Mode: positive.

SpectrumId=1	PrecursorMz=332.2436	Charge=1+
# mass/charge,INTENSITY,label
81.070,185,C6H9+
95.086,219,C7H11+
107.086,76,C8H11+
109.101,165,C8H13+
121.101,206,C9H13+
131.086,76,C10H11+
139.075,121,C8H11O2+
145.101,92,C11H13+
163.148,88,C12H19+
187.148,1000,C14H19+
189.164,168,C14H21+
205.159,981,C14H21O+
207.175,123,C14H23O+
233.154,89,C15H21O2+ loss of C2H13NO3
237.185,934,C15H25O2+ loss of C2H9NO3
239.201,76,C15H27O2+ loss of C2H7NO3
251.164,135,C15H23O3+ loss of C2H11NO2
283.191,135,C16H27O4+ loss of CH7NO
Annotation: Ion C17H34NO5+, likely [M+NH4]+ of C17H30O5; structure open. Estimated probability 0.99. Elutes at 10.0 min.

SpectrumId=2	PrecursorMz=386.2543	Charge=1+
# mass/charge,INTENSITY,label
95.086,188,C7H11+
119.086,128,C9H11+
121.065,78,C8H9O+
121.102,76,C9H13+
133.101,80,C10H13+
135.081,75,C9H11O+
147.080,143,C10H11O+
161.097,154,C11H13O+
177.128,128,C12H17O+
207.101,258,C12H15O3+
259.169,516,C17H23O2+
269.153,142,C18H21O2+
277.179,515,C17H25O3+
287.164,310,C18H23O3+ loss of C2H13NO3
291.195,284,C18H27O3+ loss of C2H9NO3
305.175,1000,C18H25O4+ loss of C2H11NO2
337.201,649,C19H29O5+ loss of CH7NO
355.212,853,C19H31O6+ loss of CH5N
Annotation: Ion C20H36NO6+, likely [M+NH4]+ of C20H32O6; structure open. Estimated probability 0.98. Elutes at 10.1 min.

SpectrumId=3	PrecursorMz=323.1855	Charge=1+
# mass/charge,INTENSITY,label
109.101,26,
133.101,32,
149.096,24,
161.059,25,
165.091,26,
179.107,43,C11H15O2+
189.090,27,
193.086,47,C11H13O3+
207.102,173,C12H15O3+
209.153,30,
231.138,27,
245.154,41,C16H21O2+ loss of C2H6O3
249.148,123,C15H21O3+ loss of C3H6O2
263.164,1000,C16H23O3+ loss of C2H4O2
273.149,30,
273.184,30,
291.159,915,C17H23O4+ loss of CH4O
323.187,166,C18H27O5+ precursor
Annotation: Ion C18H27O5+, likely [M+H]+ of C18H26O5; structure open. Estimated probability 0.96. Elutes at 10.1 min.

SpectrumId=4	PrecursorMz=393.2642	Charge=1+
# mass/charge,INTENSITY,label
95.086,115,C7H11+
97.065,122,C6H9O+
105.070,119,C8H9+
107.085,137,C8H11+
109.101,400,C8H13+
113.060,110,C6H9O2+
119.086,141,C9H11+
137.096,1000,C9H13O+
153.091,402,C9H13O2+
155.107,159,C9H15O2+
157.102,114,C12H13+
159.117,113,C12H15+
165.128,139,C11H17O+
183.138,303,C11H19O2+
193.122,172,C12H17O2+
211.133,219,C12H19O3+
343.191,120,
361.200,115,
Annotation: The ion is C23H37O5+. Estimated probability 0.99. Elutes at 10.2 min.

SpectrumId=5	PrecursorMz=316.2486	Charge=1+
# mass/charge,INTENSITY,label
81.070,63,C6H9+
85.065,29,
95.085,71,C7H11+
99.080,127,C6H11O+
107.085,31,
109.101,28,
119.085,27,
133.101,45,C10H13+
137.096,79,C9H13O+
147.117,29,
151.112,263,C10H15O+
155.107,27,
203.179,33,
221.190,46,C15H25O+ loss of C2H9NO3
231.175,25,
249.185,373,C16H25O2+ loss of CH9NO2
267.195,1000,C16H27O3+ loss of CH7NO
281.211,165,C17H29O3+ loss of H2O + NH3
Annotation: The ion is C17H34NO4+. Estimated probability 1.00. Elutes at 10.2 min.

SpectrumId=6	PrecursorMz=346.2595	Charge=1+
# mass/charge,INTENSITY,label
81.070,189,C6H9+
95.086,237,C7H11+
109.101,189,C8H13+
121.101,159,C9H13+
123.117,85,C9H15+
135.117,191,C10H15+
137.096,76,C9H13O+
139.075,252,C8H11O2+
153.091,157,C9H13O2+
201.164,582,C15H21+
203.180,102,C15H23+
219.175,537,C15H23O+
221.190,106,C15H25O+
247.169,114,C16H23O2+ loss of C2H13NO3
251.201,1000,C16H27O2+ loss of C2H9NO3
265.180,257,C16H25O3+ loss of C2H11NO2
283.190,83,C16H27O4+ loss of C2H9NO
297.206,187,C17H29O4+ loss of CH7NO
Annotation: The ion is C18H36NO5+. Estimated probability 1.00. Elutes at 10.3 min.

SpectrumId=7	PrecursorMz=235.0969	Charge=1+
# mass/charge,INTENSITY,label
93.070,63,C7H9+
107.086,56,C8H11+
119.086,132,C9H11+
125.023,60,C6H5O3+
133.102,195,C10H13+
147.117,134,C11H15+ loss of C2O4
153.091,54,C9H13O2+ loss of C4H2O2
161.096,122,C11H13O+ loss of C2H2O3
161.133,60,
175.075,61,C11H11O2+ loss of C2H4O2
175.111,131,
175.148,103,
177.091,359,C11H13O2+ loss of C2H2O2
179.106,222,C11H15O2+ loss of C2O2
189.090,63,C12H13O2+ loss of CH2O2
207.102,1000,C12H15O3+ loss of CO
217.159,52,
235.094,229,C13H15O4+ precursor
Annotation: The ion is C13H15O4+. Estimated probability 1.00. Elutes at 10.3 min.

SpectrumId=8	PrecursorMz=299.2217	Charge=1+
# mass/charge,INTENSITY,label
81.070,337,C6H9+
85.101,492,C6H13+
93.070,360,C7H9+
95.086,543,C7H11+
107.086,280,C8H11+
109.101,410,C8H13+
113.096,658,C7H13O+
119.086,408,C9H11+
133.101,520,C10H13+
147.117,266,C11H15+
151.112,267,C10H15O+
203.179,509,C15H23+ loss of C2H8O4
221.190,1000,C15H25O+ loss of C2H6O3
225.128,302,
239.143,582,
249.185,886,C16H25O2+ loss of CH6O2
267.138,424,
267.197,359,C16H27O3+ loss of CH4O
Annotation: Ion C17H31O4+, likely [M+H]+ of C17H30O4; structure open. Estimated probability 0.93. Elutes at 10.3 min.

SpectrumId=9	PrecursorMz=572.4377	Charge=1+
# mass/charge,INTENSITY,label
85.101,223,C6H13+
89.060,1000,C4H9O2+
95.086,49,C7H11+
107.086,41,C8H11+
109.102,48,C8H13+
117.091,69,C6H13O2+
119.085,44,C9H11+
123.080,48,C8H11O+
133.086,600,C6H13O3+
135.081,58,C9H11O+
159.117,53,C12H15+
163.075,51,C10H11O2+
177.112,152,C8H17O4+
201.092,48,C13H13O2+
229.216,73,C14H29O2+
273.242,50,C16H33O3+
445.222,42,
555.414,43,
Annotation: Ion C28H62NO10+, likely [M+NH4]+ of C28H58O10; structure open. Likely class: Organooxygen compounds. Estimated probability 0.92. Elutes at 10.3 min.
Candidates for C28H58O10 [M+NH4]+, with the chance of each: 46% CCCCCCCCCCOCCOCCOCCOCCOCCOCCOCCOCCOCCO; 5% CC(C)CCCCCCCOCCOCCOCCOCCOCCOCCOCCOCCOCCO; 49% other

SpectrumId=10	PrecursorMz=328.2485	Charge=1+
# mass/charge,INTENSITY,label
81.070,419,C6H9+
88.112,271,C5H14N+
91.055,182,C7H7+
93.070,270,C7H9+
95.086,335,C7H11+
97.101,210,C7H13+
100.076,315,C5H10NO+
107.086,311,C8H11+
109.101,194,C8H13+
121.101,188,C9H13+
131.085,245,C10H11+
133.101,219,C10H13+
135.080,175,C9H11O+
149.096,206,C10H13O+
264.196,440,C16H26NO2+ loss of C2H8O2
296.221,671,C17H30NO3+ loss of CH4O
310.310,187,
328.249,1000,C18H34NO4+ precursor
Annotation: The ion is C18H34NO4+. Estimated probability 1.00. Elutes at 10.4 min.

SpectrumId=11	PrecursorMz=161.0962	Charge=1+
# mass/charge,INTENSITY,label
91.054,43,C7H7+ loss of C4H6O
93.070,19,C7H9+ loss of C4H4O
105.070,227,C8H9+ loss of C3H4O
107.049,5,
107.085,6,
117.070,6,
119.086,33,C9H11+ loss of C2H2O
121.065,29,C8H9O+ loss of C3H4
128.062,18,
131.086,34,C10H11+ loss of CH2O
133.065,40,C9H9O+ loss of C2H4
133.101,210,C10H13+ loss of CO
143.085,20,C11H11+ loss of H2O
145.065,7,
146.073,73,C10H10O+•
161.096,1000,C11H13O+ precursor
Annotation: The ion is C11H13O+. Estimated probability 1.00. Elutes at 10.4 min.

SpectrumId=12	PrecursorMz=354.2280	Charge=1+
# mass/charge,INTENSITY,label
114.091,78,
189.092,78,C12H13O2+
259.169,1000,C17H23O2+ loss of C2H9NO3
277.180,51,C17H25O3+ loss of C2H7NO2
305.175,49,C18H25O4+ loss of CH7NO
318.241,119,
322.238,49,
Annotation: The ion is C19H32NO5+. Estimated probability 1.00. Elutes at 10.4 min.

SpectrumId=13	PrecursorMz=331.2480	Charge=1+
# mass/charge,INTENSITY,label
81.070,62,C6H9+
83.049,168,C5H7O+
93.070,71,C7H9+
95.085,63,C7H11+
101.060,859,C5H9O2+
107.086,67,C8H11+
111.044,887,C6H7O2+
119.086,68,C9H11+
121.101,88,C9H13+
129.055,900,C6H9O3+
133.101,78,C10H13+
147.065,702,C6H11O4+
201.112,1000,C10H17O4+
203.179,67,C15H23+
221.190,69,C15H25O+
249.185,274,C16H25O2+ loss of C2H10O3
282.214,161,
313.238,271,C18H33O4+ loss of H2O
Annotation: Ion C18H35O5+, likely [M+H]+ of C18H34O5; structure open. Estimated probability 0.99. Elutes at 10.5 min.

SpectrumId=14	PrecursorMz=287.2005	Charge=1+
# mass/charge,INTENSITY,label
111.080,131,C7H11O+
171.117,193,C13H15+
183.117,1000,C14H15+
184.125,220,C14H16+•
185.133,196,C14H17+
193.101,202,
195.117,462,
197.133,193,C15H17+ loss of C4H10O2
199.112,584,C14H15O+ loss of C5H12O
208.125,169,C16H16+•
209.133,168,C16H17+ loss of C3H10O2
213.127,135,C15H17O+ loss of C4H10O
222.141,174,C17H18+•
227.180,447,C17H23+ loss of C2H4O2
237.164,732,C18H21+ loss of CH6O2
255.174,625,C18H23O+ loss of CH4O
269.190,295,C19H25O+ loss of H2O
287.200,875,C19H27O2+ precursor
Annotation: The ion is C19H27O2+. Estimated probability 1.00. Elutes at 10.5 min.

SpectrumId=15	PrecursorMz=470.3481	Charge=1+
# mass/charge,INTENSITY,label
81.070,212,C6H9+
95.086,228,C7H11+
107.086,225,C8H11+
109.101,382,C8H13+
111.044,383,C6H7O2+
128.071,1000,C6H10NO2+
135.117,125,C10H15+
137.096,121,C9H13O+
143.070,231,C7H11O3+
154.123,280,C9H16NO+
160.097,476,C7H14NO3+
161.081,129,C7H13O4+
169.122,241,C10H17O2+
186.149,840,C10H20NO2+
279.232,627,C18H31O2+
311.258,272,C19H35O3+
328.212,248,C17H30NO5+
438.321,363,C25H44NO5+ loss of CH4O
Annotation: The ion is C26H48NO6+. Estimated probability 0.97. Elutes at 10.5 min.

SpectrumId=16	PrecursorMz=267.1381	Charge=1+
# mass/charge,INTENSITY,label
81.070,29,
93.070,28,
95.086,30,
98.984,26,
151.075,22,
178.078,34,
179.143,29,
193.101,26,
197.081,28,
207.081,112,C15H11O+ loss of C3H8O
211.096,22,
220.089,44,
225.128,22,
235.112,1000,C17H15O+ loss of CH4O
237.128,27,
249.128,34,
267.138,579,C18H19O2+ precursor
Annotation: The ion is C18H19O2+. Estimated probability 0.99. Elutes at 10.6 min.

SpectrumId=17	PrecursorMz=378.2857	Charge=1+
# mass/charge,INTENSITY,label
95.049,118,C6H7O+
95.086,45,C7H11+
107.086,45,C8H11+
111.044,56,C6H7O2+
145.101,39,
149.096,63,C10H13O+
151.112,88,C10H15O+
159.117,41,C12H15+
163.112,94,C11H15O+
177.127,41,C12H17O+
223.133,200,
237.147,59,
275.200,261,C18H27O2+
293.211,1000,C18H29O3+ loss of CH11NO3
307.226,152,C19H31O3+ loss of H9NO3
311.176,69,
325.238,62,C19H33O4+ loss of 2 H2O + NH3
329.187,165,
Annotation: Ion C19H40NO6+, likely [M+NH4]+ of C19H36O6; structure open. Likely class: Fatty Acyls. Estimated probability 0.98. Elutes at 10.6 min.

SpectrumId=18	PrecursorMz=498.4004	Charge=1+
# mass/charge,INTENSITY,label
81.070,191,C6H9+
85.101,234,C6H13+
89.060,1000,C4H9O2+
93.070,92,C7H9+
95.086,193,C7H11+
100.112,101,
107.086,84,C8H11+
109.101,198,C8H13+
119.086,103,C9H11+
121.101,96,C9H13+
133.086,583,C6H13O3+
170.118,96,C9H16NO2+
177.112,173,C8H17O4+
184.134,416,C10H18NO2+
186.149,303,C10H20NO2+
251.200,152,C16H27O2+
327.202,77,C14H31O8+
481.373,76,C25H53O8+ loss of NH3
Annotation: The ion is C25H56NO8+. Likely class: Organooxygen compounds. Estimated probability 1.00. Elutes at 10.6 min.

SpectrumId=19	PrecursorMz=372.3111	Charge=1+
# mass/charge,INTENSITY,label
81.070,164,C6H9+
95.086,196,C7H11+
98.096,206,C6H12N+
109.065,44,C7H9O+
109.101,142,C8H13+
116.071,156,C5H10NO2+
116.107,220,C6H14NO+
119.085,45,C9H11+
121.101,58,C9H13+
133.085,43,
135.117,67,C10H15+
242.175,254,C13H24NO3+
277.216,56,C18H29O2+ loss of C3H13NO2
283.263,1000,C18H35O2+ loss of C3H7NO2
295.226,163,C18H31O3+ loss of C3H11NO
309.243,56,C19H33O3+ loss of C2H9NO
323.194,60,
329.027,46,
Annotation: Tentative composition C21H42NO4+. Estimated probability 0.83. Elutes at 10.6 min.

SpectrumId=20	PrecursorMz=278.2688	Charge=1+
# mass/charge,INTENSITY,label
81.070,31,
85.101,247,C6H13+
89.060,872,
95.086,28,
97.101,25,
107.070,1000,C4H11O3+
219.125,22,
261.219,21,
261.243,267,C15H33O3+ loss of NH3
Annotation: Ion C15H36NO3+, likely [M+NH4]+ of C15H32O3; structure open. Likely class: Organooxygen compounds. Estimated probability 0.97. Elutes at 10.7 min.
Candidates for C15H32O3 [M+NH4]+, with the chance of each: 40% 2-(2-undecoxyethoxy)ethanol, CCCCCCCCCCCOCCOCCO; 5% 2-[2-(9-methyldecoxy)ethoxy]ethanol, CC(C)CCCCCCCCOCCOCCO; 55% other

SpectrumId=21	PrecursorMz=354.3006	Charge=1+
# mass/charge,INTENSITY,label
81.070,26,
95.085,31,
105.070,22,
109.101,20,
121.101,22,
133.101,21,
147.117,52,C11H15+
157.102,29,
161.132,28,
175.112,23,
193.122,25,
193.158,28,
231.211,89,
241.195,73,C18H25+
249.221,109,C17H29O+
259.205,139,C18H27O+ loss of C3H13NO2
277.216,1000,C18H29O2+ loss of C3H11NO
309.242,125,C19H33O3+ loss of C2H7N
Annotation: Tentative composition C21H40NO3+. Another ion of the same compound would help confirm this. Estimated probability 0.78. Elutes at 10.8 min.

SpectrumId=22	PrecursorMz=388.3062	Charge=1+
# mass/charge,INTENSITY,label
81.070,295,C6H9+
91.054,429,C7H7+
95.086,317,C7H11+
109.101,263,C8H13+
121.101,138,C9H13+
123.117,128,C9H15+
135.117,112,C10H15+
137.133,99,C10H17+
147.117,100,C11H15+
243.211,126,C18H27+
247.108,107,
254.248,501,C16H32NO+
261.221,264,C18H29O+
289.216,382,C19H29O2+ loss of C2H13NO3
293.247,1000,C19H33O2+ loss of C2H9NO3
296.331,269,
307.226,476,C19H31O3+ loss of C2H11NO2
339.253,271,C20H35O4+ loss of CH7NO
Annotation: The ion is C21H42NO5+. Estimated probability 0.99. Elutes at 10.8 min.

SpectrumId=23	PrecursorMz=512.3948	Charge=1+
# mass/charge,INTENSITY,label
81.070,97,C6H9+
83.086,122,C6H11+
85.101,728,C6H13+
89.060,447,
97.101,112,C7H13+
107.086,132,C8H11+
117.091,119,C6H13O2+
125.096,134,C8H13O+
133.086,474,
135.080,103,C9H11O+
142.159,422,C9H20N+
154.123,160,C9H16NO+
170.118,1000,C9H16NO2+
186.149,448,C10H20NO2+
202.144,254,C10H20NO3+
239.149,211,C10H23O6+
279.232,227,C18H31O2+
311.258,138,C19H35O3+
Annotation: The ion is C29H54NO6+. Estimated probability 0.97. Elutes at 10.8 min.

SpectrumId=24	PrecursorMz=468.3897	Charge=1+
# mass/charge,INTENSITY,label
83.086,82,C6H11+
85.101,1000,C6H13+
89.060,860,
95.085,37,
97.101,74,C7H13+
99.117,86,C7H15+
111.117,39,
117.091,187,C6H13O2+
133.086,424,
139.148,36,
141.164,146,C10H21+
177.112,248,
195.123,316,C8H19O5+
253.165,144,C11H25O6+
283.175,154,C12H27O7+
311.206,41,C14H31O7+
447.346,80,
451.362,104,C24H51O7+ loss of NH3
Annotation: Ion C24H54NO7+, likely [M+NH4]+ of C24H50O7; structure open. Likely class: Organooxygen compounds. Estimated probability 0.99. Elutes at 10.8 min.
Candidates for C24H50O7 [M+NH4]+, with the chance of each: 15% CCCCCCCCCCOCC(C)OCC(C)OCCOCCOCCOCCO (in silico); 85% other

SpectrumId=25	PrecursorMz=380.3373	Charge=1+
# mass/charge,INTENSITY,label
83.086,87,C6H11+
85.101,1000,C6H13+
89.060,483,
97.101,77,C7H13+
99.117,129,C7H15+
107.070,176,C4H11O3+
111.117,40,C8H15+
117.091,205,C6H13O2+
133.086,131,
141.164,151,C10H21+
147.102,68,C7H15O3+
151.096,30,
165.113,110,C7H17O4+
177.112,38,
195.123,217,C8H19O5+
223.154,176,C10H23O5+
331.264,51,
363.313,177,
Annotation: Ion C20H46NO5+, likely [M+NH4]+ of C20H42O5; structure open. Likely class: Organooxygen compounds. Estimated probability 0.98. Elutes at 10.9 min.

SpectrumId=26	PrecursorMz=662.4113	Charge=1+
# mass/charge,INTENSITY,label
79.055,63,C6H7+
81.070,41,C6H9+
83.086,81,C6H11+
93.070,64,C7H9+
97.101,340,C7H13+
107.086,192,C8H11+
111.080,44,C7H11O+
125.096,615,C8H13O+
135.080,137,C9H11O+
153.091,152,C9H13O2+
157.122,44,C9H17O2+
171.101,35,
189.112,39,
203.128,396,C10H19O4+
411.238,36,
429.248,40,
443.264,1000,C23H39O8+
613.359,164,C32H53O11+ loss of CH7NO
Annotation: Ion C33H60NO12+, likely [M+NH4]+ of C33H56O12; structure open. Estimated probability 1.00. Elutes at 10.9 min.
Candidates for C33H56O12 [M+NH4]+, with the chance of each: 17% COC(=O)CCCCCCCC(=O)OCC(COC(=O)CCCCCCCC(=O)OC)OC(=O)CCCCCCCC(=O)OC (in silico); 83% other

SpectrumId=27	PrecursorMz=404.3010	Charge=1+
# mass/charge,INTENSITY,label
81.070,88,C6H9+
83.049,110,C5H7O+
97.065,107,C6H9O+
101.060,215,C5H9O2+
111.044,1000,C6H7O2+
115.075,488,C6H11O2+
121.101,104,C9H13+
129.055,537,C6H9O3+
135.117,96,C10H15+
143.070,722,C7H11O3+
147.065,137,C6H11O4+
161.081,849,C7H13O4+
177.164,137,C13H21+
195.174,114,C13H23O+
227.201,127,C14H27O2+
309.270,91,
323.222,87,C19H31O4+ loss of C2H11NO2
355.248,87,C20H35O5+ loss of CH7NO
Annotation: Ion C21H42NO6+, likely [M+NH4]+ of C21H38O6; structure open. Estimated probability 1.00. Elutes at 10.9 min.

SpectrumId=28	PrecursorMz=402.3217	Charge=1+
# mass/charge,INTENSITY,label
81.070,154,C6H9+
83.086,50,C6H11+
95.086,162,C7H11+
107.085,52,C8H11+
109.101,122,C8H13+
121.101,95,C9H13+
123.117,64,C9H15+
135.117,62,C10H15+
137.132,68,C10H17+
147.117,51,C11H15+
149.133,47,C11H17+
275.237,123,C19H31O+
285.222,58,C20H29O+
293.248,73,C19H33O2+
303.231,257,C20H31O2+ loss of C2H13NO3
307.263,1000,C20H35O2+ loss of C2H9NO3
321.242,418,C20H33O3+ loss of C2H11NO2
353.269,189,C21H37O4+ loss of CH7NO
Annotation: Ion C22H44NO5+, likely [M+NH4]+ of C22H40O5; structure open. Estimated probability 0.98. Elutes at 11.0 min.

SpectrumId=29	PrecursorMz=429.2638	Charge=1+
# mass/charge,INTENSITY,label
81.070,268,C6H9+
93.070,81,C7H9+
95.086,103,C7H11+
105.070,128,C8H9+
119.086,108,C9H11+
121.101,203,C9H13+
123.117,91,C9H15+
133.101,78,C10H13+
135.117,94,C10H15+
145.101,101,C11H13+
159.117,82,C12H15+
175.148,88,C13H19+
227.220,84,
335.294,219,
352.321,337,
397.238,95,C25H33O4+ loss of CH4O
411.252,381,C26H35O4+ loss of H2O
429.262,1000,C26H37O5+ precursor
Annotation: The ion is C26H37O5+. Estimated probability 0.97. Elutes at 11.0 min.

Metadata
Source given for the study: environmental samples
Instrument: Q Exactive
Sample: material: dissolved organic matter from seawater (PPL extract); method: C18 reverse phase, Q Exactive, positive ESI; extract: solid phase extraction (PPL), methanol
Study: Lab ETNP 2017 and 2018
